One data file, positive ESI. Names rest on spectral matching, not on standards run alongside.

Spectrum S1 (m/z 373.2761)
strong (>30%): 373.274 [C24H37O3+ (precursor)] 371.260 355.268 [C24H35O2+] 353.248
medium (5-30%): 356.269 231.178 [C16H23O+] 213.167 [C16H21+] 199.152 185.134 [C14H17+] 133.102 [C10H13+]
Result: Ion formula probably C24H37O3+. Observed at 267 s.

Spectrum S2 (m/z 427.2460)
strong (>30%): 427.246 [C24H36NaO5+ (precursor)] 413.305 409.240 [C24H34NaO4+] 395.292 353.248 [C22H34NaO2+] 255.212 255.100 [C14H16NaO3+] 253.086 [C14H14NaO3+]
medium (5-30%): 371.259 301.156
Result: Composition C24H36NaO5+; not identified further. This ion alone may not settle the call. Observed at 270 s.

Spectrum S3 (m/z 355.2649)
strong (>30%): 355.264 [C24H35O2+ (precursor)]
medium (5-30%): 353.249 213.166 [C16H21+] 180.101 159.120 [C12H15+]
weak (<5%): 199.151 [C15H19+] 185.134 [C14H17+] 161.129 121.100 [C9H13+] 81.070 [C6H9+]
Result: Composition C24H35O2+; not identified further. Observed at 286 s.

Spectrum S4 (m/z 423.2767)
strong (>30%): 423.274 [C24H39O6+ (precursor)] 421.254 405.263 [C24H37O5+] 387.257 [C24H35O4+] 369.246 [C24H33O3+] 351.234 [C24H31O2+]
medium (5-30%): 403.251 341.250 [C23H33O2+] 323.243 305.227 [C23H29+]
Result: Ion C24H39O6+, likely [M+H]+ of C24H38O6; structure open. Observed at 241 s.
Chance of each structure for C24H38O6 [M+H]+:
  CC(CCC(=O)O)C1CCC2C3C(O)CC4CC(O)CCC4(C)C3C(=O)C(O)C12C, p=20%
  CC(CCC(=O)O)C1CCC2C3C(O)CC4CC(O)CCC4(C)C3(O)CC(=O)C12C, p=8%
  CC(CCC(=O)O)C1CCC2C3C(=O)C(O)C4CC(O)CCC4(C)C3CC(O)C12C, p=7%
  something else, p=65%

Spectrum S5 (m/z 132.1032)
strong (>30%): 132.102 [C6H14NO2+ (precursor)] 86.097 [C5H12N+]
weak (<5%): 114.967 108.960
Result: Ion C6H14NO2+, likely [M+H]+ of C6H13NO2; structure open. Observed at 239 s.
Chance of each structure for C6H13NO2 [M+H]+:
  Isoleucine, CCC(C)C(N)C(=O)O, p=30%
  Leucine, CC(C)CC(N)C(=O)O, p=5%
  something else, p=65%

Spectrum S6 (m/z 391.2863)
strong (>30%): 373.275 [C24H37O3+] 355.265 [C24H35O2+]
medium (5-30%): 391.285 [C24H39O4+ (precursor)] 389.270 374.279 371.260 356.270 337.256 [C24H33O+] 147.120 [C11H15+] 135.118 [C10H15+]
Result: Composition C24H39O4+; not identified further. Likely class: Steroids and steroid derivatives. Observed at 290 s.

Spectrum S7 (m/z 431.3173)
strong (>30%): 431.318 [C27H43O4+ (precursor)] 413.307 [C27H41O3+] 395.296 [C27H39O2+] 255.210 253.201 147.120
medium (5-30%): 415.321 273.223 [C19H29O+] 271.209 [C19H27O+] 159.121
Result: Composition C27H43O4+; not identified further. Observed at 273 s.

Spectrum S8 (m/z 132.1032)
strong (>30%): 132.103 [C6H14NO2+ (precursor)] 86.096 [C5H12N+]
medium (5-30%): 113.971
weak (<5%): 124.892 121.032 115.880 114.091 [C6H12NO+] 87.099
Result: Ion C6H14NO2+, likely [M+H]+ of C6H13NO2; structure open. Observed at 299 s.
Chance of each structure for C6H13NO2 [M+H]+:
  Isoleucine, CCC(C)C(N)C(=O)O, p=24%
  something else, p=76%

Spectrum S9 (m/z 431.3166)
strong (>30%): 431.316 [C27H43O4+ (precursor)] 413.307 [C27H41O3+] 395.295 [C27H39O2+] 273.223 [C19H29O+] 255.214 [C19H27+]
medium (5-30%): 414.309 285.266 271.206 [C19H27O+] 159.118 [C12H15+] 129.055 [C6H9O3+]
Result: Composition C27H43O4+; not identified further. Likely class: Steroids and steroid derivatives. Observed at 270 s.

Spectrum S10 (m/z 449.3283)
strong (>30%): 449.326 [C27H45O5+ (precursor)] 447.270 431.318 [C27H43O4+] 413.306 [C27H41O3+] 395.295 [C27H39O2+] 271.207 [C19H27O+] 255.212 [C19H27+] 253.198 159.120 [C12H15+]
medium (5-30%): 371.258 [C24H35O3+]
Result: Composition C27H45O5+; not identified further. Observed at 262 s.

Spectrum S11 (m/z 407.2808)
strong (>30%): 389.269 [C24H37O4+] 371.259 [C24H35O3+] 353.249 [C24H33O2+]
medium (5-30%): 405.266 390.276 387.256 372.265 369.244 351.235 335.235
Result: Composition C24H39O5+; not identified further. Likely class: Steroids and steroid derivatives. Observed at 262 s.

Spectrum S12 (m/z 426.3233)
strong (>30%): 373.275 [C24H37O3+] 355.266 [C24H35O2+]
medium (5-30%): 426.324 391.286 [C24H39O4+] 374.276 356.268 213.169
weak (<5%): 411.221 375.281 337.255 [C24H33O+]
Result: [M+NH4]+, C24H40O5, C(C)(CCC(=O)O)C1CCC2C3C(O)CC4CC(O)CCC4(C)C3CC(O)C12C, cholic acid [level 2]. Observed at 338 s.

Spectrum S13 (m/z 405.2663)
strong (>30%): 405.267 [C24H37O5+ (precursor)] 387.256 [C24H35O4+] 369.243 [C24H33O3+] 359.260 [C23H35O3+] 341.252 [C23H33O2+]
medium (5-30%): 388.262 373.276 355.266 351.236 [C24H31O2+] 105.069 [C8H9+]
Result: Composition C24H37O5+; not identified further. Observed at 327 s.

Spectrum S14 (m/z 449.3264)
strong (>30%): 431.319 [C27H43O4+] 413.308 [C27H41O3+] 395.295 [C27H39O2+] 353.249 [C24H33O2+] 271.206 [C19H27O+]
medium (5-30%): 447.240 414.315 273.221 [C19H29O+] 253.197 145.104 [C11H13+]
Result: Composition C27H45O5+; not identified further. Observed at 311 s.
Chance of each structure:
  CC(CCC(O)C(C)C1C(O)CC2C3C(O)CC4CC(O)CCC4(C)C3CCC21C)C(=O)O as [M+H-H2O]+, p=8%
  CC1CCC2(OC1)OC1CC3C4CC(O)C5CC(O)CCC5(C)C4CCC3(C)C1C2(C)O as [M+H]+, p=6%
  something else, p=86%

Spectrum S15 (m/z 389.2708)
strong (>30%): 389.270 [C24H37O4+ (precursor)] 372.265 371.259 [C24H35O3+] 369.245 353.249 [C24H33O2+] 211.151 [C16H19+]
medium (5-30%): 387.255 335.238 [C24H31O+] 157.103 [C12H13+] 145.104 [C11H13+]
Result: Composition C24H37O4+; not identified further. Observed at 263 s.

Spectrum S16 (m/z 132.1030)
strong (>30%): 132.104 [C6H14NO2+ (precursor)] 86.096 [C5H12N+]
medium (5-30%): 87.101
weak (<5%): 88.016 86.075
Result: Ion C6H14NO2+, likely [M+H]+ of C6H13NO2; structure open. Observed at 355 s.
Chance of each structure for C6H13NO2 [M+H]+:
  Leucine, CC(C)CC(N)C(=O)O, p=30%
  something else, p=70%

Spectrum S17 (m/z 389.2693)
strong (>30%): 389.270 [C24H37O4+ (precursor)] 387.251 371.260 [C24H35O3+] 369.244 353.250 [C24H33O2+]
medium (5-30%): 372.270 351.228 335.236 [C24H31O+] 171.118 [C13H15+] 157.104 [C12H13+]
Result: Composition C24H37O4+; not identified further. Observed at 249 s.

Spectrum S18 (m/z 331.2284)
strong (>30%): 331.229 [C21H31O3+ (precursor)] 313.218 [C21H29O2+]
medium (5-30%): 314.226 295.206 [C21H27O+] 267.213 [C20H27+] 231.140 [C15H19O2+] 195.105 [C11H15O3+] 175.149 [C13H19+] 161.134 [C12H17+] 81.069 [C6H9+]
Result: Composition C21H31O3+; not identified further. Observed at 270 s.

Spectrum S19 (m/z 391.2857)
strong (>30%): 389.268 373.276 [C24H37O3+] 371.258 355.266 [C24H35O2+] 353.248
medium (5-30%): 374.278 372.265 356.269 211.149 [C16H19+] 159.119 [C12H15+]
Result: Composition C24H39O4+; not identified further. Observed at 288 s.

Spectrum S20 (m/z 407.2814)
strong (>30%): 407.282 [C24H39O5+ (precursor)] 405.268 389.268 [C24H37O4+] 387.259 371.260 [C24H35O3+] 355.265 353.248 [C24H33O2+]
medium (5-30%): 373.276 372.266 199.152
Result: Composition C24H39O5+; not identified further. Observed at 300 s.

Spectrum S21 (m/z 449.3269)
strong (>30%): 431.319 [C27H43O4+] 413.306 [C27H41O3+] 395.295 [C27H39O2+] 289.219 [C19H29O2+] 271.207 [C19H27O+]
medium (5-30%): 447.275 433.327 432.322 273.225 [C19H29O+] 253.199
Result: Composition C27H45O5+; not identified further. Observed at 264 s.

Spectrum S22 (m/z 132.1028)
strong (>30%): 132.104 [C6H14NO2+ (precursor)] 86.095 [C5H12N+]
medium (5-30%): 113.949 93.020
Result: Ion C6H14NO2+, likely [M+H]+ of C6H13NO2; structure open. Observed at 267 s.
Chance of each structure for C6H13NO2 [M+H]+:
  Isoleucine, CCC(C)C(N)C(=O)O, p=30%
  Leucine, CC(C)CC(N)C(=O)O, p=4%
  something else, p=66%

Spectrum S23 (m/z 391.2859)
strong (>30%): 389.272 373.276 [C24H37O3+] 371.260 355.264 [C24H35O2+] 353.251
medium (5-30%): 391.285 [C24H39O4+ (precursor)] 374.278 356.269 337.255 [C24H33O+] 159.118 [C12H15+]
Result: Composition C24H39O4+; not identified further. Observed at 286 s.

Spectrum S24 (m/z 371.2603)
strong (>30%): 371.261 [C24H35O3+ (precursor)] 353.251 [C24H33O2+]
medium (5-30%): 369.254 355.262 354.250 351.234 185.132 169.106 147.117 [C11H15+] 145.103 [C11H13+]
Result: Composition C24H35O3+; not identified further. Likely class: Steroids and steroid derivatives. Possibly formed in the source. Observed at 253 s.

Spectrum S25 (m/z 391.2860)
strong (>30%): 389.271 373.275 [C24H37O3+] 371.262 355.263 [C24H35O2+] 353.249
medium (5-30%): 391.283 [C24H39O4+ (precursor)] 374.278 356.271 337.253 [C24H33O+] 162.116
Result: Composition C24H39O4+; not identified further. Observed at 293 s.

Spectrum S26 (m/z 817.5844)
strong (>30%): 373.276 [C24H37O3+] 355.265 [C24H35O2+]
medium (5-30%): 407.279 405.265 391.287 [C24H39O4+] 389.271 [C24H37O4+] 374.280 371.260 [C24H35O3+] 356.270 353.247 [C24H33O2+]
Result: Composition C48H81O10+; not identified further. Observed at 297 s.
Chance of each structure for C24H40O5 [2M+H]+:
  cholic acid, CC(CCC(=O)O)C1CCC2C3C(O)CC4CC(O)CCC4(C)C3CC(O)C12C, p=30%
  something else, p=70%

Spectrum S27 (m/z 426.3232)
strong (>30%): 426.323 [C24H44NO5+ (precursor)] 373.276 [C24H37O3+] 355.265 [C24H35O2+]
medium (5-30%): 391.286 [C24H39O4+] 389.272 374.282 356.267 213.168 [C16H21+]
weak (<5%): 337.254 [C24H33O+] 173.134 [C13H17+]
Result: [M+NH4]+, C24H40O5, C(C)(CCC(=O)O)C1CCC2C3C(O)CC4CC(O)CCC4(C)C3CC(O)C12C, cholic acid [level 2]. Observed at 341 s.

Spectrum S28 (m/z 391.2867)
strong (>30%): 373.275 [C24H37O3+] 355.266 [C24H35O2+]
medium (5-30%): 391.283 [C24H39O4+ (precursor)] 389.271 356.266 277.220 [C18H29O2+] 213.165 [C16H21+] 147.122 135.118 [C10H15+] 119.086 [C9H11+]
Result: Composition C24H39O4+; not identified further. Observed at 346 s.

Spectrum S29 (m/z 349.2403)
strong (>30%): 347.198 332.232 331.229 [C21H31O3+] 313.215 [C21H29O2+] 161.134 [C12H17+]
medium (5-30%): 314.225 301.158 267.209 257.172 175.151 [C13H19+]
Result: Composition C21H33O4+; not identified further. Observed at 272 s.
Chance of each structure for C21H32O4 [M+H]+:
  CC(=O)C1(O)CCC2C3CCC4CC(O)CCC4(C)C3C(=O)CC21C, p=25%
  17alpha,21-Dihydroxypregnenolone, CC12CCC(O)CC1=CCC1C2CCC2(C)C1CCC2(O)C(=O)CO, p=4%
  something else, p=71%

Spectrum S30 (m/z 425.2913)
strong (>30%): 389.270 [C24H37O4+] 371.259 [C24H35O3+] 353.251 [C24H33O2+]
medium (5-30%): 405.267 390.275 387.256 369.244 354.253 335.238 [C24H31O+] 293.190 [C21H25O+]
Result: Ion C24H41O6+, likely [M+H]+ of C24H40O6; structure open. Observed at 276 s.

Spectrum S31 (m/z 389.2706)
strong (>30%): 389.271 [C24H37O4+ (precursor)] 371.260 [C24H35O3+] 353.251 [C24H33O2+]
medium (5-30%): 387.255 372.262 354.254 335.238 [C24H31O+] 211.148 [C16H19+] 157.103 [C12H13+] 145.103 [C11H13+]
Result: Composition C24H37O4+; not identified further. Observed at 255 s.

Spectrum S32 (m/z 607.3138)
strong (>30%): 607.312 [C33H43N4O7+ (precursor)] 303.174 291.172 [C16H23N2O3+] 180.105 [C10H14NO2+] 166.089 [C9H12NO2+]
medium (5-30%): 605.299 301.158 293.187 259.183 [C16H23N2O+] 148.079 [C9H10NO+]
Result: Ion C33H43N4O7+, likely [M+H]+ of C33H42N4O7; structure open. Observed at 297 s.

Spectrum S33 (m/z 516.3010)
strong (>30%): 480.280 [C26H42NO5S+] 462.266 [C26H40NO4S+] 126.023 [C2H8NO3S+]
medium (5-30%): 516.301 [C26H46NO7S+ (precursor)] 498.284 481.289 337.249 319.241 [C24H31+] 159.118 130.053
Result: C26H45NO7S, [M+H]+: taurohyocholic acid or an isomer (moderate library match). CC(CCC(=O)NCCS(=O)(=O)O)C1CCC2C3C(O)C(O)C4CC(O)CCC4(C)C3CCC12C. Observed at 241 s.

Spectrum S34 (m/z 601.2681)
strong (>30%): 299.142 [C17H19N2O3+]
medium (5-30%): 601.262 303.136 [C16H19N2O4+] 301.158 300.146 285.124 271.146 [C16H19N2O2+]
weak (<5%): 304.145 301.120 243.113
Result: Composition C33H37N4O7+; not identified further. Observed at 333 s.

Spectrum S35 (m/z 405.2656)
strong (>30%): 405.265 [C24H37O5+ (precursor)] 387.255 [C24H35O4+] 369.245 [C24H33O3+] 359.260 [C23H35O3+] 341.250 [C23H33O2+]
medium (5-30%): 388.260 373.277 355.266 351.232 [C24H31O2+] 105.070 [C8H9+]
Result: Composition C24H37O5+; not identified further. Likely class: Steroids and steroid derivatives. Observed at 328 s.

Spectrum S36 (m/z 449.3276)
strong (>30%): 449.327 [C27H45O5+ (precursor)] 447.272 431.317 [C27H43O4+] 413.306 [C27H41O3+] 395.297 [C27H39O2+] 271.208 [C19H27O+]
medium (5-30%): 432.322 414.308 396.302 253.196
Result: Composition C27H45O5+; not identified further. Observed at 258 s.

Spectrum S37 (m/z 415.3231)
strong (>30%): 415.324 [C27H43O3+ (precursor)] 413.304 397.311 [C27H41O2+] 357.282 [C24H37O2+]
medium (5-30%): 413.269 398.316 173.135 [C13H17+] 162.112 159.120 95.086 [C7H11+]
Result: Composition C27H43O3+; not identified further. Observed at 353 s.

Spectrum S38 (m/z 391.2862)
strong (>30%): 373.274 [C24H37O3+] 355.265 [C24H35O2+]
medium (5-30%): 391.287 [C24H39O4+ (precursor)] 389.270 374.279 356.268 337.254 [C24H33O+] 213.164 [C16H21+] 159.122 145.107
Result: Composition C24H39O4+; not identified further. Observed at 342 s.

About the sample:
Sample origin: Mus musculus
Instrument: maXis
Preparation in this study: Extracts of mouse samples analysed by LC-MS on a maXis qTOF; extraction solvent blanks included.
Genotype: Cd8a knockout
Model: MUP-uPA
Title: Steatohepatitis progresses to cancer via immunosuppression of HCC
Tags: HCC, NAFLD, NASH
